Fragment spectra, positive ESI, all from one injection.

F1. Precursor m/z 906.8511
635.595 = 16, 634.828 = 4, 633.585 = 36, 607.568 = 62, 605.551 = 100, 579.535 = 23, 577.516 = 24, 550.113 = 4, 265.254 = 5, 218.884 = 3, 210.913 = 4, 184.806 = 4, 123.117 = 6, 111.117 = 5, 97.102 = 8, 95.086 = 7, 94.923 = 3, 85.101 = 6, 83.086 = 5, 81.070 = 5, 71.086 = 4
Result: Lipid: TG 54:1 (C57H108O6, [M+NH4]+).
Assigned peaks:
  633.585: C41H77O4+
  607.568: C39H75O4+
  605.551: C39H73O4+
  579.535: C37H71O4+
  123.117: C9H15+
  111.117: C8H15+
  97.102: C7H13+
  95.086: C7H11+
  85.101: C6H13+
  83.086: C6H11+
  81.070: C6H9+

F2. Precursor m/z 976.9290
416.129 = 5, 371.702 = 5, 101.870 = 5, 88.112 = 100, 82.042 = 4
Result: Composition C62H122NO6+; not identified further. Likely class: Glycerolipids. Estimated probability 0.93.

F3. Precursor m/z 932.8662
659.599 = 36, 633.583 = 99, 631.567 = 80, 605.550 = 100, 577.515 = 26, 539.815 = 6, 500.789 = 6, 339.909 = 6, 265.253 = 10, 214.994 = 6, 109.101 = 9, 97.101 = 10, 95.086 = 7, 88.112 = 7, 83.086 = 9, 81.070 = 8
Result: Level 3: TG 56:2 | C59H110O6 | [M+NH4]+.
Assigned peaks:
  659.599: C43H79O4+
  633.583: C41H77O4+
  631.567: C41H75O4+
  605.550: C39H73O4+
  265.253: C18H33O+
  109.101: C8H13+
  97.101: C7H13+
  95.086: C7H11+
  88.112: C5H14N+
  83.086: C6H11+
  81.070: C6H9+

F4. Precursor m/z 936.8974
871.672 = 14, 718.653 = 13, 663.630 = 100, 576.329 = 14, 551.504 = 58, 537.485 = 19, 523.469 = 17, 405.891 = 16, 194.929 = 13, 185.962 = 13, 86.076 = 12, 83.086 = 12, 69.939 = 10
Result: [M+NH4]+ of TG 56:0, C59H114O6 (rule-based lipid annotation). Only the total of carbons and double bonds is known.
Assigned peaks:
  663.630: C43H83O4+
  551.504: C35H67O4+
  83.086: C6H11+

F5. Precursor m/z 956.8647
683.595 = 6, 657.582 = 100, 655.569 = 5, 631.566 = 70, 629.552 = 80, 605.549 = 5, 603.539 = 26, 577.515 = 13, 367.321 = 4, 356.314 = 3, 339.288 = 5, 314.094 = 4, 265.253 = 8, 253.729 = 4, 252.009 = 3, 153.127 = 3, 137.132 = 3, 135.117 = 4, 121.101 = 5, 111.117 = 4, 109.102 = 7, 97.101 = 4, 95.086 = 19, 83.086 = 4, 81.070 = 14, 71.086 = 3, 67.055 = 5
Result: Level 3: TG 58:4 | C61H110O6 | [M+NH4]+. Only the total of carbons and double bonds is known.
Assigned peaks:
  657.582: C43H77O4+
  655.569: C43H75O4+
  631.566: C41H75O4+
  629.552: C41H73O4+
  605.549: C39H73O4+
  367.321: C23H43O3+
  265.253: C18H33O+
  135.117: C10H15+
  121.101: C9H13+
  111.117: C8H15+
  109.102: C8H13+
  97.101: C7H13+
  95.086: C7H11+
  83.086: C6H11+
  81.070: C6H9+
  67.055: C5H7+

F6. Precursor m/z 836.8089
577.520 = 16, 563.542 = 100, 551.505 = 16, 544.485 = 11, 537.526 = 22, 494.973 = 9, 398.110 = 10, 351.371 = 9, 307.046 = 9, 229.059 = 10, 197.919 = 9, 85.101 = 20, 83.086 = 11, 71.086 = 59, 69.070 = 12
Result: C53H106NO5+; most likely C53H102O5 as [M+NH4]+. No structure assigned. Likely class: Glycerolipids. Estimated probability 0.95.
Assigned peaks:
  563.542: C37H71O3+
  551.505: C35H67O4+
  537.526: C35H69O3+
  85.101: C6H13+
  83.086: C6H11+
  71.086: C5H11+
  69.070: C5H9+

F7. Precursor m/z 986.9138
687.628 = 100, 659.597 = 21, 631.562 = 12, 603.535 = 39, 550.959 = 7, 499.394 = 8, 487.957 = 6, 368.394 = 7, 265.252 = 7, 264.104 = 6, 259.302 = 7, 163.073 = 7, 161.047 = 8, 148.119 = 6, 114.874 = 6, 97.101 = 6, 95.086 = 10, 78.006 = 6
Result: [M+NH4]+ of TG 60:3, C63H116O6 (rule-based lipid annotation). Sum composition; the individual chains are not resolved.
Assigned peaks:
  687.628: C45H83O4+
  659.597: C43H79O4+
  603.535: C39H71O4+
  499.394: C36H51O+
  97.101: C7H13+
  95.086: C7H11+

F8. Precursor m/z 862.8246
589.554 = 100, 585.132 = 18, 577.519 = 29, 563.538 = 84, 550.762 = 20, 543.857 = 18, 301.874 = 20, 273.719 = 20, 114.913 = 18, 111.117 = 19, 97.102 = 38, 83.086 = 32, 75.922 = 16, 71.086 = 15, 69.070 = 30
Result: C55H108NO5+; most likely C55H104O5 as [M+NH4]+. No structure assigned. Likely class: Glycerolipids. Estimated probability 0.90.
Assigned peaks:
  589.554: C39H73O3+
  577.519: C37H69O4+
  111.117: C8H15+
  97.102: C7H13+
  83.086: C6H11+
  71.086: C5H11+
  69.070: C5H9+

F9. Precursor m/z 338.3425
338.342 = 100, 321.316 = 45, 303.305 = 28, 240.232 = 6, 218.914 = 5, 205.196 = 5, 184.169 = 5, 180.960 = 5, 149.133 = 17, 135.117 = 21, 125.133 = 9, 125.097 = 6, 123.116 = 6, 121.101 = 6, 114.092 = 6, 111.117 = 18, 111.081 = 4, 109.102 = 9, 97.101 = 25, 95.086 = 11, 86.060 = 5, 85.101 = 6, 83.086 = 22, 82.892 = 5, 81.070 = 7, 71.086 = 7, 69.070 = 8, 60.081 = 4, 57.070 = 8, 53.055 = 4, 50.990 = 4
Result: C22H44NO+; most likely C22H43NO as [M+H]+. No structure assigned. Likely class: Fatty Acyls. Estimated probability 0.95.
Assigned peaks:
  338.342: C22H44NO+ precursor
  321.316: C22H41O+
  303.305: C22H39+
  240.232: C15H30NO+
  184.169: C11H22NO+
  149.133: C11H17+
  135.117: C10H15+
  125.133: C9H17+
  125.097: C8H13O+
  123.116: C9H15+
  121.101: C9H13+
  114.092: C6H12NO+
  111.117: C8H15+
  111.081: C7H11O+
  109.102: C8H13+
  97.101: C7H13+
  95.086: C7H11+
  86.060: C4H8NO+
  85.101: C6H13+
  83.086: C6H11+
  81.070: C6H9+
  71.086: C5H11+
  69.070: C5H9+
  60.081: C3H10N+
  57.070: C4H9+

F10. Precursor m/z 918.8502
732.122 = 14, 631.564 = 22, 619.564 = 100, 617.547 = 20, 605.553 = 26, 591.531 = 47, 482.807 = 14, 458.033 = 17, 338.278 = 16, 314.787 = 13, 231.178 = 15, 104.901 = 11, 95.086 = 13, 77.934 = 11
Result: triacylglycerol; TG 55:2; C58H108O6; [M+NH4]+.
Assigned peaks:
  605.553: C39H73O4+
  95.086: C7H11+

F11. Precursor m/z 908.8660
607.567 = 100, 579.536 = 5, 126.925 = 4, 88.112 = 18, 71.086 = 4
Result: Composition C57H114NO6+; not identified further. Estimated probability 1.00.
Assigned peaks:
  607.567: C39H75O4+
  579.536: C37H71O4+

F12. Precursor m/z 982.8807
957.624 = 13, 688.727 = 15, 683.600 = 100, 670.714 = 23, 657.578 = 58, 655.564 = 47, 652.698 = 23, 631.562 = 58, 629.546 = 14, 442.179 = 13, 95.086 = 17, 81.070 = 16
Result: Composition C63H116NO6+; not identified further. Likely class: Glycerolipids. Estimated probability 0.98.
Assigned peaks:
  683.600: C45H79O4+
  655.564: C43H75O4+
  652.698: C43H90NO2+
  95.086: C7H11+
  81.070: C6H9+

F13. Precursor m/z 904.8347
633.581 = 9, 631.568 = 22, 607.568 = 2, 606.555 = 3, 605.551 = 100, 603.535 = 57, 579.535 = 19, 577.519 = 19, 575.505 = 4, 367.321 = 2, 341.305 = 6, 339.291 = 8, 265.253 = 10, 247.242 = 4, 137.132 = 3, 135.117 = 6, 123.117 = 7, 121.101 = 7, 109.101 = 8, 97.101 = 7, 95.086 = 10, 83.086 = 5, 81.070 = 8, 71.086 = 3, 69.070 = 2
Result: Lipid: TG 54:2 (C57H106O6, [M+NH4]+).
Assigned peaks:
  633.581: C41H77O4+
  631.568: C41H75O4+
  605.551: C39H73O4+
  603.535: C39H71O4+
  579.535: C37H71O4+
  577.519: C37H69O4+
  575.505: C37H67O4+
  341.305: C21H41O3+
  339.291: C21H39O3+
  265.253: C18H33O+
  247.242: C18H31+
  135.117: C10H15+
  123.117: C9H15+
  121.101: C9H13+
  109.101: C8H13+
  97.101: C7H13+
  95.086: C7H11+
  83.086: C6H11+
  81.070: C6H9+

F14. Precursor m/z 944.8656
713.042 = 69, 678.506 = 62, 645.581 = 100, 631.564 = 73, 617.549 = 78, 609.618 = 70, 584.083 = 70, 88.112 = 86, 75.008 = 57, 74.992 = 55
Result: Composition C60H114NO6+; not identified further. Likely class: Glycerolipids. Estimated probability 0.98.
Assigned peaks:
  645.581: C42H77O4+
  631.564: C41H75O4+
  617.549: C40H73O4+
  609.618: C40H81O3+
  75.008: C2H3O3+

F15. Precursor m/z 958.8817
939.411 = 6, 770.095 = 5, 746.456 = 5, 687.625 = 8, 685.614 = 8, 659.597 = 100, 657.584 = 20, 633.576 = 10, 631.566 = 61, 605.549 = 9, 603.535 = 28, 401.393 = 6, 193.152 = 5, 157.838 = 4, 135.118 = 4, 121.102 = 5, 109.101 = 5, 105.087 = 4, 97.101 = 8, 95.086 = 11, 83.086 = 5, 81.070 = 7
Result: [M+NH4]+ of TG 58:3, C61H112O6 (rule-based lipid annotation). Only the total of carbons and double bonds is known.
Assigned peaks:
  685.614: C45H81O4+
  659.597: C43H79O4+
  657.584: C43H77O4+
  631.566: C41H75O4+
  605.549: C39H73O4+
  603.535: C39H71O4+
  135.118: C10H15+
  121.102: C9H13+
  109.101: C8H13+
  97.101: C7H13+
  95.086: C7H11+
  83.086: C6H11+
  81.070: C6H9+

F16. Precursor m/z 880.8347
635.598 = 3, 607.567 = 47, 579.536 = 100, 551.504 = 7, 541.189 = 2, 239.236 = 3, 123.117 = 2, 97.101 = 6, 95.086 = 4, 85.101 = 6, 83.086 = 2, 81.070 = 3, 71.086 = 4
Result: [M+NH4]+ of TG 52:0, C55H106O6 (rule-based lipid annotation). Sum composition; the individual chains are not resolved.
Assigned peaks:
  607.567: C39H75O4+
  579.536: C37H71O4+
  551.504: C35H67O4+
  97.101: C7H13+
  85.101: C6H13+

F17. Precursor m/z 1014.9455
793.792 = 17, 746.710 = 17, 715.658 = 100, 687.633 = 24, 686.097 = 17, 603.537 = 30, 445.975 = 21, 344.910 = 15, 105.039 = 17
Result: triacylglycerol; TG 62:3; C65H120O6; [M+NH4]+.
Assigned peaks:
  603.537: C39H71O4+

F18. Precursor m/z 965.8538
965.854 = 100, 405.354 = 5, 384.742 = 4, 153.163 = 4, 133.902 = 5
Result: Ion formula probably C61H114NaO6+.
Assigned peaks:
  965.854: C61H114NaO6+ precursor
  405.354: C30H45+
  153.163: C11H21+

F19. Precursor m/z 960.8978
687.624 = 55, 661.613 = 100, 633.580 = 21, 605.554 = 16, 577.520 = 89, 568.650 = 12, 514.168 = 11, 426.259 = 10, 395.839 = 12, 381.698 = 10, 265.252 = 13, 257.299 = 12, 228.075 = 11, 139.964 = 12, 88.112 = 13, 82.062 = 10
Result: Ion formula probably C61H118NO6+.
Assigned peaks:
  661.613: C43H81O4+
  633.580: C41H77O4+
  577.520: C37H69O4+
  265.252: C18H33O+

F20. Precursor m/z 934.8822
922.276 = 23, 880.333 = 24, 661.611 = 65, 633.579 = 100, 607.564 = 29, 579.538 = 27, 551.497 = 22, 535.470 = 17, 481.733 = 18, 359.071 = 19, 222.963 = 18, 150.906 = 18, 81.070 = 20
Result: Lipid: TG 56:1 (C59H112O6, [M+NH4]+).
Assigned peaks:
  607.564: C39H75O4+
  579.538: C37H71O4+
  81.070: C6H9+

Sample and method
Organism or sample type: Homo sapiens
Acquired on: Thermo Q Exactive Orbitrap
Extract: butanol-methanol (1:1)
Method: positive polarity, reversed-phase C18
Strain: LNCaP AI
Material: LNCaP AI cells
This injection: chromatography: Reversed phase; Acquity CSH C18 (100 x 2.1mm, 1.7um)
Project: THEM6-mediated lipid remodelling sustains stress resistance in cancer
